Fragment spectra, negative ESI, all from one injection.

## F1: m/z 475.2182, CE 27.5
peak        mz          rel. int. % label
1           59.014      100         C2H3O2-
2           61.988      4
3           71.014      3
4           89.024      4
5           101.025     2
6           113.024     2
7           119.035     2
8           137.024     2
9           151.004     1
10          415.233     6
Call: Ion formula C22H35O11-; adduct and structure open.

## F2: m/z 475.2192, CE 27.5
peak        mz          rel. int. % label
1           59.014      100         C2H3O2-
2           61.988      3
3           71.014      9           C3H3O2-
4           73.030      2
5           85.030      4
6           89.024      7           C3H5O3-
7           101.025     4           C4H5O3-
8           113.025     3
9           119.035     2
10          161.046     2
11          253.144     1
12          415.236     7
Call: Ion formula C22H35O11-; adduct and structure open.

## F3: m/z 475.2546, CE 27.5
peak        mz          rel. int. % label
1           59.014      100         C2H3O2-
2           61.988      2
3           71.014      9           C3H3O2-
4           73.029      3
5           83.014      1
6           85.029      4           C4H5O2-
7           89.024      4           C3H5O3-
8           101.024     7           C4H5O3-
9           113.025     4
10          119.035     1
11          161.046     3
12          415.234     27          C21H35O8- (loss of C2H4O2)
Call: Ion formula C23H39O10-; adduct and structure open.

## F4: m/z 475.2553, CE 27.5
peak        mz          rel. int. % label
1           59.014      100         C2H3O2-
2           71.014      20          C3H3O2-
3           73.030      3
4           85.030      8           C4H5O2-
5           88.988      9           C2HO4-
6           89.024      20          C3H5O3-
7           95.014      2
8           99.009      2
9           101.024     11          C4H5O3-
10          113.025     9           C5H5O3-
11          119.035     8           C4H7O4-
12          161.045     4           C6H9O5-
13          179.057     3
14          415.235     30          C21H35O8- (loss of C2H4O2)
Call: Ion formula C23H39O10-; adduct and structure open.

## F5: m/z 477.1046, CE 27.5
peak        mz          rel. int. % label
1           59.014      33
2           102.986     12
3           242.023     18
4           243.030     69          C13H7O5-
5           257.046     19          C14H9O5-
6           267.066     10
7           270.017     16
8           271.025     59
9           285.041     34          C15H9O6-
10          299.020     11
11          312.101     29
12          314.044     63          C16H10O7-•
13          327.125     32
14          477.104     100         precursor
Call: Formula C22H22O12, ion [M-H]-. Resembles Isorhamnetin-3-O-glucoside (COc1cc(-c2oc3cc(O)cc(O)c3c(=O)c2OC2OC(CO)C(O)C(O)C2O)ccc1O) but not peak for peak; possibly an isomer.

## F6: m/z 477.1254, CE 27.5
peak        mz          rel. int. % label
1           59.014      10          C2H3O2-
2           69.035      6           C4H5O-
3           71.014      4           C3H3O2-
4           96.960      10
5           97.029      7           C5H5O2-
6           118.981     6
7           123.009     12
8           124.017     34          C6H4O3-•
9           125.024     96          C6H5O3-
10          149.996     51
11          151.003     6
12          168.006     88          C7H4O5-•
13          169.014     10          C7H5O5-
14          477.125     100         precursor
Call: Ion C19H25O14-, likely [M-H]- of C19H26O14; structure open.

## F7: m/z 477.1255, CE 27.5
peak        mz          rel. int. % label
1           59.014      5           C2H3O2-
2           71.014      15          C3H3O2-
3           72.993      6           C2HO3-
4           85.030      4
5           87.009      5           C3H3O3-
6           96.960      23
7           101.024     5           C4H5O3-
8           109.030     4
9           122.037     100         C7H6O2-•
10          123.045     11          C7H7O2-
11          147.030     7           C5H7O5-
12          161.046     7           C6H9O5-
13          285.098     4           C13H17O7-
14          329.089     22          C14H17O9-
Call: Ion C19H25O14-; neutral C19H26O14, RDBE 7; structure open.

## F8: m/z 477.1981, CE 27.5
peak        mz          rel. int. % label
1           59.014      75          C2H3O2-
2           71.014      10          C3H3O2-
3           73.030      3
4           85.030      4           C4H5O2-
5           96.960      4
6           101.025     5           C4H5O3-
7           113.025     4
8           121.029     15          C7H5O2-
9           133.051     3
10          161.046     10          C6H9O5-
11          166.064     100         C9H10O3-•
12          181.087     78          C10H13O3-
13          235.083     9           C9H15O7-
14          417.178     9           C19H29O10- (loss of C2H4O2)
Call: Ion formula C21H33O12-; adduct and structure open.

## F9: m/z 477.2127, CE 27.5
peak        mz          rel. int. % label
1           59.014      17          C2H3O2-
2           61.988      5
3           92.102      1
4           95.050      1
5           121.029     8           C7H5O2-
6           122.037     30          C7H6O2-•
7           124.016     3
8           135.045     3
9           137.024     5           C7H5O3-
10          149.060     31          C9H9O2-
11          154.027     5
12          300.136     8
13          315.160     100         C19H23O4-
14          316.162     1
Call: Ion C25H33O9-, likely [M-H]- of C25H34O9; structure open. Likely class: Lignan glycosides.
Chance of each structure for C25H34O9 [M-H]-: COc1cc(CC(C)C(C)Cc2ccc(O)c(O)c2)ccc1OC1OC(CO)C(O)C(O)C1O (in silico) 8%; COc1cc(CC(C)C(C)Cc2ccc(O)c(OC3OC(CO)C(O)C(O)C3O)c2)ccc1O (in silico) 3%; other 89%

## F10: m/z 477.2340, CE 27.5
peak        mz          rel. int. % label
1           57.034      2
2           59.014      52          C2H3O2-
3           61.988      6
4           71.014      7           C3H3O2-
5           73.029      62          C3H5O2-
6           85.030      3
7           87.045      2
8           89.024      3
9           101.024     3
10          113.024     3
11          123.081     2
12          181.123     6           C11H17O2-
13          255.160     100         C14H23O4-
14          417.253     6
Call: Ion formula C22H37O11-; adduct and structure open.

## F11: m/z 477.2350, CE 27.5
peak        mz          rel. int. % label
1           59.014      49          C2H3O2-
2           61.988      5
3           71.014      7           C3H3O2-
4           73.029      59          C3H5O2-
5           85.030      2
6           87.045      2
7           89.024      4
8           101.025     3
9           113.024     3
10          123.082     2
11          181.123     4           C11H17O2-
12          193.160     2
13          255.160     100         C14H23O4-
14          417.257     5
Call: Ion formula C22H37O11-; adduct and structure open.

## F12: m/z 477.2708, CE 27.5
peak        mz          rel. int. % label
1           59.014      100         C2H3O2-
2           61.988      3
3           71.014      9           C3H3O2-
4           73.029      4
5           85.029      4           C4H5O2-
6           88.988      4
7           89.024      5           C3H5O3-
8           101.024     6           C4H5O3-
9           113.024     4
10          151.004     2
11          161.045     4           C6H9O5-
12          255.160     1
13          417.250     22          C21H37O8- (loss of C2H4O2)
14          477.270     4           precursor
Call: Ion formula C23H41O10-; adduct and structure open.

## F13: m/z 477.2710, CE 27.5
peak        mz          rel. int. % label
1           59.014      100         C2H3O2-
2           71.014      12          C3H3O2-
3           73.029      3
4           83.014      1
5           85.029      5           C4H5O2-
6           89.024      6           C3H5O3-
7           101.024     10          C4H5O3-
8           113.025     6           C5H5O3-
9           159.030     1
10          161.045     5           C6H9O5-
11          255.160     2
12          417.197     1
13          417.251     39          C21H37O8- (loss of C2H4O2)
Call: Ion formula C23H41O10-; adduct and structure open. Likely class: Prenol lipids.

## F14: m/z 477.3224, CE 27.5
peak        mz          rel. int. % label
1           57.035      22          C3H5O-
2           59.014      16          C2H3O2-
3           97.066      14          C6H9O-
4           125.097     5           C8H13O-
5           137.097     2
6           153.129     2
7           189.165     4
8           207.176     100         C14H23O-
9           208.179     2
10          225.150     10          C13H21O3-
11          225.186     2
12          251.166     19          C15H23O3-
13          433.333     4           C27H45O4- (loss of CO2)
14          477.321     2           precursor
Call: Ion C28H45O6-, likely [M-H]- of C28H46O6; structure open.

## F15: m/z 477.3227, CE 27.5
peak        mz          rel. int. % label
1           59.014      41          C2H3O2-
2           71.014      5           C3H3O2-
3           111.082     2
4           121.030     2
5           123.082     5           C8H11O-
6           137.097     5           C9H13O-
7           147.046     4           C9H7O2-
8           153.129     24          C10H17O-
9           165.129     3
10          179.144     2
11          181.160     9           C12H21O-
12          209.119     2
13          225.150     100         C13H21O3-
Call: Best ion formula, uncertain: C28H45O6-.

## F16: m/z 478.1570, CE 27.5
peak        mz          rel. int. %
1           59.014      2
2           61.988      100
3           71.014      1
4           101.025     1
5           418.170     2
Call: Precursor ion composition C19H28NO13-; no structure assigned.

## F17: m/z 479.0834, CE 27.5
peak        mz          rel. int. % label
1           61.988      3
2           124.017     5
3           151.004     7
4           178.998     6
5           214.027     10
6           242.022     8
7           243.030     5           C13H7O5-
8           259.025     7           C13H7O6-
9           270.018     9
10          271.025     48
11          287.020     25
12          316.023     100         C15H8O8-•
13          317.031     11          C15H9O8-
14          479.084     60          precursor
Call: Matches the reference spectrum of Myricetin-3-O-galactoside. Formula C21H20O13, ion [M-H]-, structure c1c(-c2oc3cc(O)cc(O)c3c(=O)c2OC2OC(CO)C(O)C(O)C2O)cc(O)c(O)c1O. Stereochemistry is not determined.

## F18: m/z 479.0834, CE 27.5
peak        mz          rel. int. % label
1           59.014      3
2           124.017     4
3           151.004     8
4           178.999     7
5           214.027     10
6           242.022     8
7           243.030     5           C13H7O5-
8           259.025     9           C13H7O6-
9           270.017     8
10          271.025     48
11          287.020     29
12          316.023     100         C15H8O8-•
13          317.030     14          C15H9O8-
14          479.083     58          precursor
Call: C21H20O13, seen as [M-H]-. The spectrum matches Myricetin-3-O-galactoside, O=c1c(OC2OC(CO)C(O)C(O)C2O)c(-c2cc(O)c(O)c(O)c2)oc2cc(O)cc(O)c12 (MSI level 2). Isomers are not excluded.

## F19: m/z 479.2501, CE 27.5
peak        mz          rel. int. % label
1           59.014      35          C2H3O2-
2           71.014      15          C3H3O2-
3           73.030      4           C3H5O2-
4           85.029      7           C4H5O2-
5           89.024      8           C3H5O3-
6           101.024     11          C4H5O3-
7           113.025     7           C5H5O3-
8           116.929     6
9           239.165     9           C14H23O3-
10          255.196     14          C15H27O3-
11          257.176     40          C14H25O4-
12          417.251     9           C21H37O8- (loss of CH2O3)
13          419.230     32          C20H35O9- (loss of C2H4O2)
14          479.250     100         precursor
Call: Ion formula C22H39O11-; adduct and structure open.

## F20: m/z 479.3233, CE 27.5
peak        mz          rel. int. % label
1           55.019      16          C3H3O-
2           57.035      15          C3H5O-
3           59.014      92          C2H3O2-
4           61.988      17
5           71.014      100         C3H3O2-
6           73.029      35          C3H5O2-
7           83.014      20          C4H3O2-
8           85.030      63          C4H5O2-
9           89.024      19          C3H5O3-
10          101.024     78          C4H5O3-
11          113.025     38          C5H5O3-
12          161.046     44          C6H9O5-
13          317.270     54          C18H37O4-
14          479.322     50          precursor
Call: Ion formula C24H47O9-; adduct and structure open.

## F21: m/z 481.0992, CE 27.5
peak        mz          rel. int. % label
1           71.050      12          C4H7O-
2           92.108      5
3           95.050      29          C6H7O-
4           97.029      36          C5H5O2-
5           109.030     60          C6H5O2-
6           115.040     5           C5H7O3-
7           121.030     5           C7H5O2-
8           137.025     6           C7H5O3-
9           139.040     81          C7H7O3-
10          153.019     100         C7H5O4-
11          165.020     32          C8H5O4-
12          183.030     73          C8H7O5-
13          315.073     41          C13H15O9-
14          481.100     12          precursor
Call: Ion formula C21H21O13-; adduct and structure open. Likely class: Tannins.

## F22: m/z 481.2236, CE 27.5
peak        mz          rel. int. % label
1           59.014      20          C2H3O2-
2           109.030     18          C6H5O2-
3           122.037     15          C7H6O2-•
4           123.045     17          C7H7O2-
5           137.024     41          C7H5O3-
6           137.097     12          C9H13O-
7           161.061     7           C10H9O2-
8           165.019     48          C8H5O4-
9           179.108     11          C11H15O2-
10          197.119     29          C11H17O3-
11          203.071     15          C12H11O3-
12          205.051     13          C11H9O4-
13          437.235     9           C27H33O5- (loss of CO2)
14          481.224     100         precursor
Call: Ion C28H33O7-, likely [M-H]- of C28H34O7; structure open.

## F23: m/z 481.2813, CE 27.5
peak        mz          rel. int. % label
1           55.019      4
2           57.035      5           C3H5O-
3           59.014      100         C2H3O2-
4           61.988      2
5           71.014      13          C3H3O2-
6           73.030      7           C3H5O2-
7           83.014      5           C4H3O2-
8           85.030      11          C4H5O2-
9           101.024     11          C4H5O3-
10          113.025     5           C5H5O3-
11          211.134     25          C12H19O3-
12          217.160     5           C15H21O-
13          319.228     21          C20H31O3-
14          481.282     79          precursor
Call: Ion C26H41O8-, likely [M-H]- of C26H42O8; structure open.

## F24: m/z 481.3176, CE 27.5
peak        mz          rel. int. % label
1           57.035      11          C3H5O-
2           59.014      5           C2H3O2-
3           69.035      19          C4H5O-
4           71.050      9           C4H7O-
5           85.066      3
6           123.081     1
7           139.113     12          C9H15O-
8           141.092     4           C8H13O2-
9           151.113     5           C10H15O-
10          167.144     6           C11H19O-
11          211.134     100         C12H19O3-
Call: Best ion formula, uncertain: C27H45O7-.

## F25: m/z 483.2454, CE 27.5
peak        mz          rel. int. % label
1           55.019      7           C3H3O-
2           59.014      100         C2H3O2-
3           71.014      43          C3H3O2-
4           73.029      19          C3H5O2-
5           83.014      12          C4H3O2-
6           85.030      21          C4H5O2-
7           89.024      16          C3H5O3-
8           99.009      6           C4H3O3-
9           101.024     49          C4H5O3-
10          113.024     16          C5H5O3-
11          131.035     20          C5H7O4-
12          161.046     8           C6H9O5-
13          291.182     60          C14H27O6-
14          423.225     83          C19H35O10- (loss of C2H4O2)
Call: Ion C21H39O12-, likely [M+CH3COO]- of C19H36O10; structure open.
Chance of each structure for C19H36O10 [M+CH3COO]-: CCCCCCCCOC1OC(COC2OCC(O)C(O)C2O)C(O)C(O)C1O 10%; other 90%

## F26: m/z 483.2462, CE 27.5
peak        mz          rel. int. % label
1           59.014      100         C2H3O2-
2           71.014      35          C3H3O2-
3           73.030      19          C3H5O2-
4           83.014      8           C4H3O2-
5           85.030      24          C4H5O2-
6           89.025      7           C3H5O3-
7           99.009      10          C4H3O3-
8           101.024     45          C4H5O3-
9           113.025     18          C5H5O3-
10          119.087     30          C9H11-
11          131.035     22          C5H7O4-
12          161.046     12          C6H9O5-
13          291.182     80          C14H27O6-
14          423.225     32          C19H35O10- (loss of C2H4O2)
Call: Ion C21H39O12-, likely [M+CH3COO]- of C19H36O10; structure open.
Chance of each structure for C19H36O10 [M+CH3COO]-: CCCCCCCCOC1OC(COC2OCC(O)C(O)C2O)C(O)C(O)C1O 10%; other 90%

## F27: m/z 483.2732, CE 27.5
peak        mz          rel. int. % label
1           59.014      3
2           61.989      1
3           78.959      21          O3P-
4           96.970      1
5           117.035     10          C8H5O-
6           121.029     1
7           145.030     42          C9H5O2-
8           152.996     32          C3H6O5P-
9           171.007     1
10          227.033     3
11          255.233     100         C16H31O2-
12          447.255     63
13          448.258     1
14          483.273     50          precursor
Call: Fragments are those of a lysophosphatidylglycerol. Mass fits LPG 16:0, C22H45O9P, as [M-H]-.

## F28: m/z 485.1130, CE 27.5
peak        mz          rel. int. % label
1           59.014      2
2           79.957      14
3           85.066      2
4           95.952      2
5           96.960      100         HO4S-
6           110.976     1
7           152.012     2
8           167.035     1
9           199.098     3
10          305.034     1
11          470.091     2
12          485.113     41          precursor
Call: Ion C21H25O11S-, likely [M-H]- of C21H26O11S; structure open.
Chance of each structure for C21H26O11S [M-H]-: COc1cc(C(OS(=O)(=O)O)C(CO)Oc2c(OC)cc(C=CCO)cc2OC)ccc1O (in silico) 6%; COc1cc(C(O)C(COS(=O)(=O)O)Oc2c(OC)cc(C=CCO)cc2OC)ccc1O (in silico) 5%; other 89%

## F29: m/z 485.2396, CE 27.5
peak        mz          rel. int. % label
1           59.014      7           C2H3O2-
2           96.960      9
3           97.066      7           C6H9O-
4           122.037     13          C7H6O2-•
5           135.045     7           C8H7O2-
6           136.053     62          C8H8O2-•
7           149.061     9           C9H9O2-
8           150.069     12          C9H10O2-•
9           151.076     24          C9H11O2-
10          157.087     45          C8H13O3-
11          165.092     100         C10H13O2-
12          305.176     17          C18H25O4-
13          323.187     74          C18H27O5-
14          485.240     85          precursor
Call: Ion C24H37O10-, likely [M-H]- of C24H38O10; structure open.

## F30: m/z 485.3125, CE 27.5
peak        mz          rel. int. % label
1           57.035      1
2           59.014      8           C2H3O2-
3           61.988      1
4           71.050      5           C4H7O-
5           83.050      5           C5H7O-
6           85.066      2
7           111.009     6           C5H3O3-
8           137.097     5           C9H13O-
9           139.113     16          C9H15O-
10          155.144     8           C10H19O-
11          181.087     3
12          199.098     10          C10H15O4-
13          199.134     100         C11H19O3-
Call: Best ion formula, uncertain: C26H45O8-.

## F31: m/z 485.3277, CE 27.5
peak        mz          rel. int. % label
1           59.014      7           C2H3O2-
2           61.988      3
3           85.030      1
4           135.082     3
5           147.046     2
6           153.129     6           C10H17O-
7           189.165     100         C14H21-
8           191.144     5           C13H19O-
9           193.124     3
10          207.176     31          C14H23O-
11          225.186     4
12          233.155     8           C15H21O2-
13          251.165     52          C15H23O3-
Call: Best ion formula, uncertain: C30H45O5-.
Chance of each structure for C30H46O5 [M-H]-: Disydonol A, CC(C)CCCC(C)(O)c1ccc(COc2cc(CO)ccc2C(C)(O)CCCC(C)C)cc1O 16%; C=C(C=CC=C(CO)CCC=C(C)C)C1CCC2(C(CCCO)C(=C(C)C=O)CCC2(C)O)C1O 4%; other 80%

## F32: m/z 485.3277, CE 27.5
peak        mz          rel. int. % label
1           57.035      22          C3H5O-
2           59.014      8           C2H3O2-
3           61.988      2
4           97.066      9           C6H9O-
5           125.097     17          C8H13O-
6           137.097     5           C9H13O-
7           163.113     5           C11H15O-
8           191.144     2
9           207.176     100         C14H23O-
10          208.179     1
11          233.155     5           C15H21O2-
12          251.166     10          C15H23O3-
Call: Best ion formula, uncertain: C30H45O5-.

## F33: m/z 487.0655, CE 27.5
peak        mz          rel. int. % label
1           65.003      17          C4HO-
2           107.014     26
3           125.025     15          C6H5O3-
4           134.037     13          C8H6O2-•
5           151.004     100
6           151.040     15          C8H7O3-
7           152.012     25          C7H4O4-•
8           166.027     33          C8H6O4-•
9           167.035     15          C8H7O4-
10          178.999     30
11          193.051     15          C10H9O4-
12          215.036     17          C12H7O4-
13          301.036     41          C15H9O7-
14          451.089     39          C20H19O12- (loss of HCl)
Call: Ion C20H20ClO12-, likely [M+Cl]- of C20H20O12; structure open.
Chance of each structure for C20H20O12 [M+Cl]-: O=C1c2c(O)cc(O)cc2OC(c2cc(O)c(O)c(O)c2)C1OC1OC(CO)C(O)C1O (in silico) 9%; O=C1c2c(O)cc(O)cc2OC(c2cc(O)c(O)c(O)c2)C1OC1OCC(O)C(O)C1O 8%; other 83%

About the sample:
Source given for the study: Illicium henryi
Instrument: Q Exactive
Study: Reference metabolome of Illicium henryi, several tissues, redundant spectra removed
